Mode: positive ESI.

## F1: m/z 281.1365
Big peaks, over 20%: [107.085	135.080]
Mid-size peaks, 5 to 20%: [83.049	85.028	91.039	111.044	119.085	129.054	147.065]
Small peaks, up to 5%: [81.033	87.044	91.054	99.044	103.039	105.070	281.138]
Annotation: Ion formula C15H21O5+; adduct and structure open. RT = 268 s.
Ranked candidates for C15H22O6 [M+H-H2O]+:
  Cc1ccc(C2OC(CO)C(O)C(C(O)CO)O2)cc1C 9%
  Cc1ccc(C2OCC(O)C(C(O)C(O)CO)O2)c(C)c1 5%
  not listed 86%
Peak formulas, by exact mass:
  m/z 81.033 C5H5O+
  m/z 83.049 C5H7O+
  m/z 85.028 C4H5O2+
  m/z 91.039 C3H7O3+
  m/z 107.085 C8H11+
  m/z 111.044 C6H7O2+
  m/z 119.085 C9H11+
  m/z 129.054 C6H9O3+
  m/z 135.080 C9H11O+
  m/z 147.065 C6H11O4+
  m/z 281.138 C15H21O5+ (precursor)

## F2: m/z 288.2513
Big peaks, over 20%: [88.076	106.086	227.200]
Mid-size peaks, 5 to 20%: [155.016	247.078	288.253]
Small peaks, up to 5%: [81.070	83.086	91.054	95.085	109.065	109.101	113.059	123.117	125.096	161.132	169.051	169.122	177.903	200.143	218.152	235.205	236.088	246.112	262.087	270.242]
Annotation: [M+H]+ of C16H33NO3: Lauryl diethanolamide, CCCCCCCCCCCC(=O)N(CCO)CCO, or an isomer much like it. Class: Fatty Acyls. RT = 270 s.
Ranked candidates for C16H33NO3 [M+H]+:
  Lauryl diethanolamide, CCCCCCCCCCCC(=O)N(CCO)CCO 16%
  not listed 84%
Peak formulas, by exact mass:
  m/z 88.076 C4H10NO+
  m/z 106.086 C4H12NO2+
  m/z 227.200 C14H27O2+ (loss of C2H7NO)
  m/z 270.242 C16H32NO2+ (loss of H2O)
  m/z 288.253 C16H34NO3+ (precursor)

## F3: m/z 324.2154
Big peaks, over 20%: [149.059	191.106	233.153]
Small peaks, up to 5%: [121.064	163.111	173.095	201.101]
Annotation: Likely formula C18H26O4 ([M+NH4]+, ion C18H30NO4+). RT = 271 s.
Peak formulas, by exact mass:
  m/z 149.059 C9H9O2+
  m/z 191.106 C12H15O2+
  m/z 233.153 C15H21O2+ (loss of C3H9NO2)

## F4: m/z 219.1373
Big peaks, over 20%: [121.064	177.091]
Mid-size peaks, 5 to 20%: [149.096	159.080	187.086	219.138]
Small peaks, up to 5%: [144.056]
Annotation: Ion formula C14H19O2+; adduct and structure open. RT = 275 s.
Peak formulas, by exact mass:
  m/z 121.064 C8H9O+ (loss of C6H10O)
  m/z 149.096 C10H13O+ (loss of C4H6O)
  m/z 159.080 C11H11O+ (loss of C3H8O)
  m/z 177.091 C11H13O2+ (loss of C3H6)
  m/z 219.138 C14H19O2+ (precursor)

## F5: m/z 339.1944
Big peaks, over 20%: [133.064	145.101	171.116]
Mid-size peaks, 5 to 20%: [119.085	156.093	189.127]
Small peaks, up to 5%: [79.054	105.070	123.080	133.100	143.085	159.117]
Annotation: Ion formula C22H27O3+; adduct and structure open. Class: Benzene and substituted derivatives. RT = 278 s.
Peak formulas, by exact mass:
  m/z 119.085 C9H11+
  m/z 133.064 C9H9O+
  m/z 143.085 C11H11+
  m/z 145.101 C11H13+
  m/z 156.093 C12H12+•
  m/z 171.116 C13H15+
  m/z 189.127 C13H17O+

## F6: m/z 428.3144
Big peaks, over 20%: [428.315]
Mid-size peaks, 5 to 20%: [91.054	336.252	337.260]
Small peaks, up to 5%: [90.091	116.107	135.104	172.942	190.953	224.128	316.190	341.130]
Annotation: Ion formula C27H42NO3+; adduct and structure open. RT = 281 s.
Peak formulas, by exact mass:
  m/z 90.091 C4H12NO+
  m/z 91.054 C7H7+
  m/z 116.107 C6H14NO+
  m/z 224.128 C12H18NO3+
  m/z 316.190 C19H26NO3+
  m/z 336.252 C20H34NO3+ (loss of C7H8)
  m/z 337.260 C20H35NO3+•
  m/z 428.315 C27H42NO3+ (precursor)

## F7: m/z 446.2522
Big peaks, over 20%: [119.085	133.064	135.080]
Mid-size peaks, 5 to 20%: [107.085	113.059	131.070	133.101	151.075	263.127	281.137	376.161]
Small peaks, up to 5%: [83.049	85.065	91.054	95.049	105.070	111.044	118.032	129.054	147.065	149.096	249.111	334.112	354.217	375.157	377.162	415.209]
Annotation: Likely formula C25H32O6 ([M+NH4]+, ion C25H36NO6+). RT = 281 s.
Ranked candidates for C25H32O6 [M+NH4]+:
  Cc1ccc(C2OC3COC(c4ccc(C(C)C)cc4)OC3C(C(O)CO)O2)cc1C 19%
  Cc1ccc(C2OCC3OC(c4ccc(C(C)C)cc4)OC(C(O)CO)C3O2)cc1C 10%
  Cc1ccc(C2OC(C(O)CO)C3OC(c4ccc(C)c(C)c4)OC(C)C3O2)cc1C 5%
  not listed 66%
Peak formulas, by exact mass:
  m/z 107.085 C8H11+
  m/z 113.059 C6H9O2+
  m/z 119.085 C9H11+
  m/z 131.070 C6H11O3+
  m/z 133.064 C9H9O+
  m/z 133.101 C10H13+
  m/z 135.080 C9H11O+
  m/z 151.075 C9H11O2+
  m/z 263.127 C15H19O4+
  m/z 281.137 C15H21O5+

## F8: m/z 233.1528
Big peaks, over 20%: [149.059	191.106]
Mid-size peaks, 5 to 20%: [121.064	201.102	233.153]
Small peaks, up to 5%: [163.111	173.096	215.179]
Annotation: Ion formula C15H21O2+; adduct and structure open. RT = 282 s.
Ranked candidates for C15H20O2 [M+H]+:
  Cc1c(O)cc(C(C)C)c2c1C(=O)C(C)(C)C2 7%
  Cc1cc(O)c(C(C)C)c2c1CCC(C)C2=O 5%
  not listed 88%
Peak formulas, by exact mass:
  m/z 121.064 C8H9O+
  m/z 149.059 C9H9O2+ (loss of C6H12)
  m/z 191.106 C12H15O2+ (loss of C3H6)
  m/z 233.153 C15H21O2+ (precursor)

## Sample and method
Organism or sample type: Homo sapiens
Acquired on: Q Exactive
Study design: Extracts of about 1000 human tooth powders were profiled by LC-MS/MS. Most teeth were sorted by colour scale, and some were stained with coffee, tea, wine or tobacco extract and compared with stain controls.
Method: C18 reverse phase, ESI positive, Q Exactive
Extract: methanol-water (1:1)
Clinical group: no disease reported
Material: tooth powder
Title: phase2 1000 teeth
Keywords: Teeth, Stains
Repository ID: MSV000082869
